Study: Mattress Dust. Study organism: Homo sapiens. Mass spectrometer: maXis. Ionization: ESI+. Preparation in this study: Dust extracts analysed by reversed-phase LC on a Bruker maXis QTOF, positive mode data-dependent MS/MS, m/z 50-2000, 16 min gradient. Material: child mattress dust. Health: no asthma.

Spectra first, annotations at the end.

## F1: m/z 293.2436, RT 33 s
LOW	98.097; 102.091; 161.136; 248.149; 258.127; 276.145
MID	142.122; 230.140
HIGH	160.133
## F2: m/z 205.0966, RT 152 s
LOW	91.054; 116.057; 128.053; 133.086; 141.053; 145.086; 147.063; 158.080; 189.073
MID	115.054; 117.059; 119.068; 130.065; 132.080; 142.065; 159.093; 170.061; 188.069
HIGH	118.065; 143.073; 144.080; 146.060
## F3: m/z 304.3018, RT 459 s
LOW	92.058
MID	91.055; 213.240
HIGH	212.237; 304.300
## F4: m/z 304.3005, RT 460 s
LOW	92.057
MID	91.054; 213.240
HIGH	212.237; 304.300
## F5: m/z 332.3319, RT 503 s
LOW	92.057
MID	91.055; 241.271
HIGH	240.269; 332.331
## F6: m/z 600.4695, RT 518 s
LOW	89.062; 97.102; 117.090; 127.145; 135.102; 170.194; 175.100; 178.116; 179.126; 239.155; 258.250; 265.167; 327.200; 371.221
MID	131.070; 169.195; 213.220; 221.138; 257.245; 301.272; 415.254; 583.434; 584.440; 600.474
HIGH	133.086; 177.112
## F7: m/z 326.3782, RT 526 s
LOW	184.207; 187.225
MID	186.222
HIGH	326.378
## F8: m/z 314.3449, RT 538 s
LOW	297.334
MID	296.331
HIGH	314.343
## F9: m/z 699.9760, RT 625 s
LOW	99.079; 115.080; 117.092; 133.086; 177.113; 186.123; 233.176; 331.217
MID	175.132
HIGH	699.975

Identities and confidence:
F1 (293.2436): Best structure, with high confidence: Edetol, CC(O)CN(CCN(CC(C)O)CC(C)O)CC(C)O (C14H32N2O4, [M+H]+).
Peak formulas, by exact mass: 160.133 = C8H18NO2+ from *CCN(CC(C)O)CC(C)O; 142.122 = C8H16NO+ loss of C6H17NO3; 102.091 = C5H12NO+ loss of C9H21NO3; 98.097 = C6H12N+ loss of C8H21NO4
Structure candidates for C14H32N2O4 [M+H]+, most likely first: Edetol, CC(O)CN(CCN(CC(C)O)CC(C)O)CC(C)O 92%; not listed 8%
F2 (205.0966): Putatively Tryptophan (C11H12N2O2, [M+H]+): NC(Cc1c[nH]c2ccccc12)C(=O)O.
Peak formulas, by exact mass: 188.069 = C11H10NO2+ loss of NH3; 170.061 = C11H8NO+ loss of H2O + NH3; 159.093 = C10H11N2+ tryptophan immonium; 146.060 = C9H8NO+ loss of C2H5NO; 144.080 = C10H10N+ loss of CH3NO2; 142.065 = C10H8N+ loss of CH5NO2; 132.080 = C9H10N+ from *Cc1c[nH]c2ccccc12; 130.065 = C9H8N+ indolylmethyl (quinolinium); 118.065 = C8H8N+ from *c1c[nH]c2ccccc12; 115.054 = C9H7+ loss of C2H6N2O2; 91.054 = C7H7+ loss of C4H6N2O2
F3 (304.3018): [M]+ of C21H38N: Benzododecinium, CCCCCCCCCCCC[N+](C)(C)Cc1ccccc1, or an isomer much like it. Estimated probability 0.97.
Peak formulas, by exact mass: 304.300 = C21H38N+ (precursor); 212.237 = C14H30N+ loss of C7H8; 91.055 = C7H7+
Structure candidates for C21H38N [M]+, most likely first: Benzododecinium, CCCCCCCCCCCC[N+](C)(C)Cc1ccccc1 97%; not listed 3%
F4 (304.3005): [M]+ of C21H38N: Benzododecinium, CCCCCCCCCCCC[N+](C)(C)Cc1ccccc1, or an isomer much like it.
Peak formulas, by exact mass: 304.300 = C21H38N+ (precursor); 212.237 = C14H30N+ loss of C7H8; 91.054 = C7H7+
Structure candidates for C21H38N [M]+, most likely first: Benzododecinium, CCCCCCCCCCCC[N+](C)(C)Cc1ccccc1 97%; not listed 3%
F5 (332.3319): [M]+ of C23H42N: Benzyl-dimethyl-tetradecylammonium, CCCCCCCCCCCCCC[N+](C)(C)Cc1ccccc1, or an isomer much like it.
Peak formulas, by exact mass: 332.331 = C23H42N+ (precursor); 240.269 = C16H34N+ loss of C7H8; 91.055 = C7H7+
Structure candidates for C23H42N [M]+, most likely first: Benzyl-dimethyl-tetradecylammonium, CCCCCCCCCCCCCC[N+](C)(C)Cc1ccccc1 97%; not listed 3%
F6 (600.4695): Ion formula C30H66NO10+; adduct and structure open. Estimated probability 1.00.
Peak formulas, by exact mass: 600.474 = C30H66NO10+ (precursor); 584.440 = C29H62NO10+ loss of CH4; 415.254 = C18H39O10+ loss of C12H27N; 327.200 = C14H31O8+; 301.272 = C18H37O3+; 257.245 = C16H33O2+; 221.138 = C10H21O5+; 213.220 = C14H29O+; 179.126 = C8H19O4+; 177.112 = C8H17O4+; 169.195 = C12H25+; 133.086 = C6H13O3+; 131.070 = C6H11O3+; 117.090 = C6H13O2+; 97.102 = C7H13+
F7 (326.3782): [M]+ of C22H48N: Didecyl-dimethylammonium, CCCCCCCCCC[N+](C)(C)CCCCCCCCCC, or an isomer much like it.
Peak formulas, by exact mass: 326.378 = C22H48N+ (precursor); 186.222 = C12H28N+ loss of C10H20; 184.207 = C12H26N+ loss of C10H22
Structure candidates for C22H48N [M]+, most likely first: Didecyl-dimethylammonium, CCCCCCCCCC[N+](C)(C)CCCCCCCCCC 96%; not listed 4%
F8 (314.3449): Ion C20H44NO+, likely [M+H]+ of C20H43NO; structure open.
Peak formulas, by exact mass: 314.343 = C20H44NO+ (precursor); 296.331 = C20H42N+ loss of H2O
F9 (699.9760): Formula only (level 4): C18H21BrFN5O16, [M+K]+.
Peak formulas, by exact mass: 699.975 = C18H21BrFKN5O16+ (precursor); 186.123 = C8H16N3O2+; 175.132 = C9H19O3+; 133.086 = C6H13O3+; 117.092 = C6H13O2+
